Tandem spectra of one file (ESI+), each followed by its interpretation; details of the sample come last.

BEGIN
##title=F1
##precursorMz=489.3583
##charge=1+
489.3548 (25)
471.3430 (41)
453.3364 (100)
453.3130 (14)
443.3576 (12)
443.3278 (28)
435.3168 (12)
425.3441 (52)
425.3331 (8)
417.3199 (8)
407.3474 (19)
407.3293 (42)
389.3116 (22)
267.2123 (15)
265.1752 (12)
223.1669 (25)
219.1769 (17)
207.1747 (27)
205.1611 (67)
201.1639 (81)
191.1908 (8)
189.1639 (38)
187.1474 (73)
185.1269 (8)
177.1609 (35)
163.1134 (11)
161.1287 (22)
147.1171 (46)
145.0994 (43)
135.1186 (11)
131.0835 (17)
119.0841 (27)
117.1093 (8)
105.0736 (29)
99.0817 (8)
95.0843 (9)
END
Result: Composition C30H49O5+; not identified further. tR 378 s.
Assigned peaks: 489.3548 C30H49O5+ precursor; 471.3430 C30H47O4+ (loss of H2O); 453.3364 C30H45O3+ (loss of 2 H2O); 425.3441 C29H45O2+ (loss of CH2O2 + H2O); 417.3199 C30H41O+ (loss of H8O4); 407.3293 C29H43O+ (loss of CH6O4); 267.2123 C20H27+; 219.1769 C15H23O+; 207.1747 C14H23O+; 205.1611 C14H21O+; 201.1639 C15H21+; 189.1639 C14H21+; 187.1474 C14H19+; 163.1134 C11H15O+; 147.1171 C11H15+; 135.1186 C10H15+; 119.0841 C9H11+; 99.0817 C6H11O+; 95.0843 C7H11+

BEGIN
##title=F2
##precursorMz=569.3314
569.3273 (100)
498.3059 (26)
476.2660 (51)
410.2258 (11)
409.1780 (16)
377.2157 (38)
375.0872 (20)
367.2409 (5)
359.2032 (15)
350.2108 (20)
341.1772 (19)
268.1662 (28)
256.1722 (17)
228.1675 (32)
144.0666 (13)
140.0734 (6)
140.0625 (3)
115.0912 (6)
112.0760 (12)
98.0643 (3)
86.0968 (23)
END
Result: Unassigned. tR 341 s.

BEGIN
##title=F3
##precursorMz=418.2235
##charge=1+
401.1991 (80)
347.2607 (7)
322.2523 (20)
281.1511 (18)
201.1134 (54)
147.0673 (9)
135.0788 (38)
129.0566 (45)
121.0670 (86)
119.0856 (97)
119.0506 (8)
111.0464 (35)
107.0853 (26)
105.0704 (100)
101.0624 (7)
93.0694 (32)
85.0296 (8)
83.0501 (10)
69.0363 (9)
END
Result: Composition C23H32NO6+; not identified further. tR 344 s.
Assigned peaks: 401.1991 C23H29O6+ (loss of NH3); 201.1134 C10H17O4+; 119.0856 C9H11+; 119.0506 C8H7O+; 107.0853 C8H11+; 105.0704 C8H9+; 93.0694 C7H9+; 85.0296 C4H5O2+; 83.0501 C5H7O+

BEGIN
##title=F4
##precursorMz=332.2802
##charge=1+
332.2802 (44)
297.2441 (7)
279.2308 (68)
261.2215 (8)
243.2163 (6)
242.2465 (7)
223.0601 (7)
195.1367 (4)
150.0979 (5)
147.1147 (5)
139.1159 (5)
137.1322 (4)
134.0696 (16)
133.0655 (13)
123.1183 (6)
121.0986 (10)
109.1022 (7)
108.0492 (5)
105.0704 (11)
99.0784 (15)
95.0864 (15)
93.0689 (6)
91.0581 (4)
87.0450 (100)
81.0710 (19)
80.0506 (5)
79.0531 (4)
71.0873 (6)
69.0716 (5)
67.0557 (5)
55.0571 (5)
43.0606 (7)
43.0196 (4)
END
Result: Composition C18H38NO4+; not identified further. This ion alone may not settle the call. tR 363 s.
Assigned peaks: 332.2802 C18H38NO4+ precursor; 297.2441 C18H33O3+ (loss of H2O + NH3); 279.2308 C18H31O2+ (loss of 2 H2O + NH3); 261.2215 C18H29O+ (loss of H9NO3); 242.2465 C15H32NO+ (loss of C3H6O3); 137.1322 C10H17+ (loss of C8H21NO4); 133.0655 C9H9O+ (loss of C9H29NO3); 123.1183 C9H15+; 109.1022 C8H13+; 105.0704 C8H9+; 95.0864 C7H11+; 93.0689 C7H9+; 87.0450 C4H7O2+; 81.0710 C6H9+; 80.0506 C5H6N+; 79.0531 C6H7+; 69.0716 C5H9+; 67.0557 C5H7+

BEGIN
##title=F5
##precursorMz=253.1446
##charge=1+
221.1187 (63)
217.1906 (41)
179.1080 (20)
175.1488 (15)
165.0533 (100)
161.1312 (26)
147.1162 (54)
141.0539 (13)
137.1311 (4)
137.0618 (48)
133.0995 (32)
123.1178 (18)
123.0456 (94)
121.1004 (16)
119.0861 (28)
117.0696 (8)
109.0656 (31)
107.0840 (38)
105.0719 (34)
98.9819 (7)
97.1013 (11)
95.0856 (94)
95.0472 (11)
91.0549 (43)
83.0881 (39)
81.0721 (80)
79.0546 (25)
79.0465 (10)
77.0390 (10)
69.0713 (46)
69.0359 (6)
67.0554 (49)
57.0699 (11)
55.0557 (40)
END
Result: Composition C14H21O4+; not identified further. tR 398 s.
Assigned peaks: 221.1187 C13H17O3+ (loss of CH4O); 179.1080 C11H15O2+ (loss of C3H6O2); 175.1488 C13H19+ (loss of CH2O4); 165.0533 C9H9O3+ (loss of C5H12O); 161.1312 C12H17+ (loss of C2H4O4); 147.1162 C11H15+ (loss of C3H6O4); 141.0539 C7H9O3+ (loss of C7H12O); 137.1311 C10H17+ (loss of C4H4O4); 123.1178 C9H15+ (loss of C5H6O4); 123.0456 C7H7O2+ (loss of C7H14O2); 121.1004 C9H13+ (loss of C5H8O4); 119.0861 C9H11+ (loss of C5H10O4); 117.0696 C9H9+ (loss of C5H12O4); 109.0656 C7H9O+ (loss of C7H12O3); 97.1013 C7H13+ (loss of C7H8O4); 95.0856 C7H11+ (loss of C7H10O4); 91.0549 C7H7+ (loss of C7H14O4); 79.0546 C6H7+ (loss of C8H14O4); 77.0390 C6H5+ (loss of C8H16O4); 69.0713 C5H9+ (loss of C9H12O4); 67.0554 C5H7+ (loss of C9H14O4); 57.0699 C4H9+ (loss of C10H12O4); 55.0557 C4H7+ (loss of C10H14O4)

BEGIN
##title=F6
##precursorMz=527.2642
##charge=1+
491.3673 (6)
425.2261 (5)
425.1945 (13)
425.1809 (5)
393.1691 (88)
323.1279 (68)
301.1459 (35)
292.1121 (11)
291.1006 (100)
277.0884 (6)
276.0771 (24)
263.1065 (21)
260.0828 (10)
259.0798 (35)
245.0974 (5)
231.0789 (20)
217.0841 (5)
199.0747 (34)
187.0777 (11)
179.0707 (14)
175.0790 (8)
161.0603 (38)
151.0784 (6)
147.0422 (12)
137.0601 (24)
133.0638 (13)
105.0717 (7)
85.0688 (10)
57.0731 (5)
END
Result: Ion C30H39O8+, likely [M+H]+ of C30H38O8; structure open. tR 401 s.
Assigned peaks: 425.1945 C25H29O6+ (loss of C5H10O2); 393.1691 C24H25O5+ (loss of C6H14O3); 323.1279 C20H19O4+; 301.1459 C18H21O4+; 291.1006 C19H15O3+; 277.0884 C18H13O3+; 263.1065 C18H15O2+; 259.0798 C11H15O7+; 245.0974 C18H13O+; 231.0789 C17H11O+; 217.0841 C13H13O3+; 199.0747 C13H11O2+; 179.0707 C10H11O3+; 161.0603 C10H9O2+; 137.0601 C8H9O2+; 133.0638 C9H9O+
Structure candidates for C30H38O8 [M+H]+, most likely first: COc1cc(C2Oc3c(OC)cc(C=CCOC(=O)CC(C)C)cc3C2COC(=O)CC(C)C)ccc1O (43%); none of these (57%)

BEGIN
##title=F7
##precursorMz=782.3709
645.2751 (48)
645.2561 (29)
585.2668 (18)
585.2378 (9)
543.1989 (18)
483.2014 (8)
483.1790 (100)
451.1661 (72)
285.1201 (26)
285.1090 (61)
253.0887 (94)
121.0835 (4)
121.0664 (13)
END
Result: Not annotated. tR 380 s.

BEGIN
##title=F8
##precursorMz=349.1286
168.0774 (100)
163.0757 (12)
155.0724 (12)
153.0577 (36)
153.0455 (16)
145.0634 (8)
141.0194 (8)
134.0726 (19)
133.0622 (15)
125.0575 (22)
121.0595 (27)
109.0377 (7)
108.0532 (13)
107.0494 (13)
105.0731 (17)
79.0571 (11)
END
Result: No annotation. tR 321 s.

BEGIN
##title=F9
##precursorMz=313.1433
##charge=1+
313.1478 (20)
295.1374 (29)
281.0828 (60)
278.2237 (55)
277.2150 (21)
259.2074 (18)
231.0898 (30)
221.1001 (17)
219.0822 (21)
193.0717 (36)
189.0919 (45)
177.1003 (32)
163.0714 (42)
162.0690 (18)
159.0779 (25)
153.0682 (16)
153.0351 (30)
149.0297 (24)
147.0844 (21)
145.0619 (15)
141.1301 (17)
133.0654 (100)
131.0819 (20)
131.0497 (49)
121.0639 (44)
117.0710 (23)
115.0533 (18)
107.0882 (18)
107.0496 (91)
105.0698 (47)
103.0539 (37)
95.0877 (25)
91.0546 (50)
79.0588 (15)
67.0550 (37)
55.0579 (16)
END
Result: Composition C19H21O4+; not identified further. tR 336 s.
Assigned peaks: 219.0822 C16H11O+ (loss of C3H10O3); 189.0919 C12H13O2+ (loss of C7H8O2); 133.0654 C9H9O+ (loss of C10H12O3); 131.0497 C9H7O+ (loss of C10H14O3); 121.0639 C8H9O+ (loss of C11H12O3); 117.0710 C9H9+ (loss of C10H12O4); 115.0533 C9H7+ (loss of C10H14O4); 107.0496 C7H7O+; 105.0698 C8H9+; 103.0539 C8H7+; 91.0546 C7H7+; 67.0550 C5H7+

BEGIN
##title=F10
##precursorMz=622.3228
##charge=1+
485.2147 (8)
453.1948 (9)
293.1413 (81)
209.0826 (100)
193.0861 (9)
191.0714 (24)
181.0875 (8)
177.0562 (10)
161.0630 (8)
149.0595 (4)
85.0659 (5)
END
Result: Composition C32H48NO11+; not identified further. tR 394 s.
Assigned peaks: 209.0826 C11H13O4+; 193.0861 C11H13O3+; 191.0714 C11H11O3+; 181.0875 C10H13O3+; 177.0562 C10H9O3+; 149.0595 C9H9O2+; 85.0659 C5H9O+

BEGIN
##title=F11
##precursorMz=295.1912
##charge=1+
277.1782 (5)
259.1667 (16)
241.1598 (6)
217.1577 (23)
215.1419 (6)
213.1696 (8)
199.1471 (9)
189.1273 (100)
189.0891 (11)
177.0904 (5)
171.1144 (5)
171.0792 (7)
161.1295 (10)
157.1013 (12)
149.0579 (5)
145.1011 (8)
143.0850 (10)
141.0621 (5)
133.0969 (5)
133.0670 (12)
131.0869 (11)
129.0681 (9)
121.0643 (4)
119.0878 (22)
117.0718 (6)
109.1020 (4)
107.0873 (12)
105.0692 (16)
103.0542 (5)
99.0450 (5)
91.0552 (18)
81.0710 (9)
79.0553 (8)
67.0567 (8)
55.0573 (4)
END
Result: Ion C17H27O4+, likely [M+H]+ of C17H26O4; structure open. tR 371 s.
Assigned peaks: 277.1782 C17H25O3+ (loss of H2O); 241.1598 C17H21O+ (loss of 3 H2O); 217.1577 C15H21O+ (loss of C2H6O3); 215.1419 C15H19O+ (loss of C2H8O3); 199.1471 C15H19+ (loss of C2H8O4); 189.1273 C13H17O+ (loss of C4H10O3); 177.0904 C11H13O2+ (loss of C6H14O2); 157.1013 C12H13+ (loss of C5H14O4); 145.1011 C11H13+ (loss of C6H14O4); 143.0850 C11H11+ (loss of C6H16O4); 131.0869 C10H11+ (loss of C7H16O4); 121.0643 C8H9O+ (loss of C9H18O3); 109.1020 C8H13+ (loss of C9H14O4); 107.0873 C8H11+ (loss of C9H16O4); 105.0692 C8H9+ (loss of C9H18O4); 103.0542 C8H7+ (loss of C9H20O4); 99.0450 C5H7O2+ (loss of C12H20O2); 91.0552 C7H7+; 81.0710 C6H9+; 79.0553 C6H7+

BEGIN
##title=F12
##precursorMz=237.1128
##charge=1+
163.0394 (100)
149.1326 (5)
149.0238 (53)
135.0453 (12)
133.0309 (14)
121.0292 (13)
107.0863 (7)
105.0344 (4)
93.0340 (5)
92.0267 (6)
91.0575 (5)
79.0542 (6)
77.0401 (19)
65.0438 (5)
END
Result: Ion C13H17O4+, likely [M+H]+ of C13H16O4; structure open. Class: Benzene and substituted derivatives. tR 344 s.
Assigned peaks: 163.0394 C9H7O3+ (loss of C4H10O); 149.1326 C11H17+ (loss of C2O4); 149.0238 C8H5O3+ (loss of C5H12O); 135.0453 C8H7O2+ (loss of C5H10O2); 121.0292 C7H5O2+ (loss of C6H12O2); 107.0863 C8H11+ (loss of C5H6O4); 105.0344 C7H5O+ (loss of C6H12O3); 93.0340 C6H5O+ (loss of C7H12O3); 79.0542 C6H7+ (loss of C7H10O4); 77.0401 C6H5+ (loss of C7H12O4)
Structure candidates for C13H16O4 [M+H]+, most likely first: Butyl methyl phthalate, CCCCOC(=O)c1ccccc1C(=O)OC (34%); none of these (66%)

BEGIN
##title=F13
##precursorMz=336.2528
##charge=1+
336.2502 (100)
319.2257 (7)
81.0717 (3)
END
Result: Composition C18H35NNaO3+; not identified further. This ion alone may not settle the call. tR 341 s.
Assigned peaks: 336.2502 C18H35NNaO3+ precursor; 319.2257 C18H32NaO3+ (loss of NH3)

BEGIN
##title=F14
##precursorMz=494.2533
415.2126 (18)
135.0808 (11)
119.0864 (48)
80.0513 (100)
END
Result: No confident match or formula. tR 362 s.

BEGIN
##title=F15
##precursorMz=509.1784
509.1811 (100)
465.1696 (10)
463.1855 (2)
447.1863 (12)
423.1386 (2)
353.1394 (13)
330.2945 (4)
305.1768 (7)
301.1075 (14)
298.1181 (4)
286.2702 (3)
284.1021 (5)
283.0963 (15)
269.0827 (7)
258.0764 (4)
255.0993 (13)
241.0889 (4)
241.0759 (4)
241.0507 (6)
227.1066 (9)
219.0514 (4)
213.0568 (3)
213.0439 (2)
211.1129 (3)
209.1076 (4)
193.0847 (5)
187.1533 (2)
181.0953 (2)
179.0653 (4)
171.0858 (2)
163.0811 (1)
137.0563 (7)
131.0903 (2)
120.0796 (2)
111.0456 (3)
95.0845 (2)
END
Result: Unknown. tR 349 s.

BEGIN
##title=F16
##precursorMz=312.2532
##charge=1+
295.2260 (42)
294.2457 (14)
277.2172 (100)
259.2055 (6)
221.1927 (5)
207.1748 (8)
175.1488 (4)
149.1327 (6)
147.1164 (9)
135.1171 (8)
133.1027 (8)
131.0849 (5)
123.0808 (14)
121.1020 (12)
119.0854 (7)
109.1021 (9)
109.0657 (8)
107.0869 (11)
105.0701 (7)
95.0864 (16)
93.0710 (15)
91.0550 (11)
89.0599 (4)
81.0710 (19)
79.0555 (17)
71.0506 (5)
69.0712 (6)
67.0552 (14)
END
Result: Level 3: related to the [M+NH4]+ ion of 5-(1,2,4a,5-tetramethyl-7-oxo-3,4,8,8a-tetrahydro-2H-naphthalen-1-yl)-3-methylpentanoic acid, CC1=CC(=O)CC2C1(C)CCC(C)C2(C)CCC(C)CC(=O)O, with -C2H2 (-26.0157 Da). 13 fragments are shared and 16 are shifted. Likely C18H30O3, observed as [M+NH4]+. Treat the relationship as a lead only. tR 324 s.
Assigned peaks: 295.2260 C18H31O3+ (loss of NH3); 277.2172 C18H29O2+ (loss of H2O + NH3); 259.2055 C18H27O+ (loss of 2 H2O + NH3); 149.1327 C11H17+ (loss of C7H17NO3); 147.1164 C11H15+ (loss of C7H19NO3); 135.1171 C10H15+ (loss of C8H19NO3); 133.1027 C10H13+ (loss of C8H21NO3); 123.0808 C8H11O+ (loss of C10H23NO2); 121.1020 C9H13+ (loss of C9H21NO3); 119.0854 C9H11+ (loss of C9H23NO3); 109.1021 C8H13+; 109.0657 C7H9O+; 107.0869 C8H11+; 105.0701 C8H9+; 95.0864 C7H11+; 93.0710 C7H9+; 91.0550 C7H7+; 81.0710 C6H9+; 79.0555 C6H7+; 69.0712 C5H9+; 67.0552 C5H7+

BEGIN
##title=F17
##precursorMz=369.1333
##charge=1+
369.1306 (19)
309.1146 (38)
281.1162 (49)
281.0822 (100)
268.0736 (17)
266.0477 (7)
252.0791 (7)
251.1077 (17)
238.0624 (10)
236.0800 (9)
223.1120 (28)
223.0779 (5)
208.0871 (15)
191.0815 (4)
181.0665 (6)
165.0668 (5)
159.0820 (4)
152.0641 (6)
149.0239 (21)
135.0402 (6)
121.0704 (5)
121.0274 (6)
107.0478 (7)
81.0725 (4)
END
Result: Ion C21H21O6+, likely [M+H]+ of C21H20O6; structure open. Class: 2-arylbenzofuran flavonoids. tR 395 s.
Assigned peaks: 369.1306 C21H21O6+ precursor; 309.1146 C19H17O4+ (loss of C2H4O2); 281.1162 C18H17O3+ (loss of C3H4O3); 281.0822 C17H13O4+ (loss of C4H8O2); 251.1077 C17H15O2+ (loss of C4H6O4); 223.1120 C16H15O+ (loss of C5H6O5); 223.0779 C15H11O2+ (loss of C6H10O4); 181.0665 C13H9O+ (loss of C8H12O5); 159.0820 C11H11O+; 149.0239 C8H5O3+; 121.0274 C7H5O2+; 107.0478 C7H7O+
Structure candidates for C21H20O6 [M+H]+, most likely first: Egonol Acetate, COc1cc(CCCOC(C)=O)cc2cc(-c3ccc4c(c3)OCO4)oc12 (44%); none of these (56%)

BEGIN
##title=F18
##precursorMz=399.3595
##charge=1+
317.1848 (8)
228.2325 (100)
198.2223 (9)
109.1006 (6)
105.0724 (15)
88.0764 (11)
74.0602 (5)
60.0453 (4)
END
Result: Ion C23H47N2O3+, likely [M+H]+ of C23H46N2O3; structure open. tR 371 s.
Assigned peaks: 228.2325 C14H30NO+ (loss of C9H17NO2); 198.2223 C13H28N+; 109.1006 C8H13+; 88.0764 C4H10NO+; 74.0602 C3H8NO+; 60.0453 C2H6NO+

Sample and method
Source given for the study: unidentified soil organisms
MS platform: TripleTOF 5600
Material: soil
Method: positive mode, TripleTOF 5600
Title: Nitrogen deposition soil samples
